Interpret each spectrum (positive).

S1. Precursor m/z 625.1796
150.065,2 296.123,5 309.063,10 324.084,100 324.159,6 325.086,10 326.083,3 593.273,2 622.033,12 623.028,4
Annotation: C32H30N2NaO10+; most likely C16H15NO5 as [2M+Na]+. No structure assigned. Likely class: Quinolines and derivatives. This ion alone may not settle the call. (p = 0.93). It comes off at 4.4 min.

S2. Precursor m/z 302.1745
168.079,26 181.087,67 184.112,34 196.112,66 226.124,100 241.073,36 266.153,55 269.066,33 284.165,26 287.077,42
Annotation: C18H24NO3+; most likely C18H23NO3 as [M+H]+. No structure assigned. (p = 0.92). It comes off at 4.4 min.
Assigned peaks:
  168.079 = C12H10N+
  184.112 = C13H14N+
  196.112 = C14H14N+
  226.124 = C15H16NO+ (C3H8O2 lost)
  266.153 = C18H20NO+ (2 H2O lost)
  284.165 = C18H22NO2+ (H2O lost)

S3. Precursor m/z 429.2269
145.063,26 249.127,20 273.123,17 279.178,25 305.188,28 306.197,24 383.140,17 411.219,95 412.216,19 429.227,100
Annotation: Best ion formula, uncertain: C25H33O6+. (p = 0.54). It comes off at 4.7 min.
Assigned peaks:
  145.063 = C10H9O+
  249.127 = C18H17O+
  279.178 = C13H27O6+
  305.188 = C22H25O+
  411.219 = C25H31O5+ (H2O lost)
  429.227 = precursor

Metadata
Organism: Citrus sinensis
Acquired on: maXis 4G
Preparation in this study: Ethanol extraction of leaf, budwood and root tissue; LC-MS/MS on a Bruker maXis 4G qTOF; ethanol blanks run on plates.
Setting: orchard grove
Strain: Valencia scion
Health: Sick
Disease rating: 5
Genotype: rootstock Swingle
Material: Roots
Extract: ethanol
Title: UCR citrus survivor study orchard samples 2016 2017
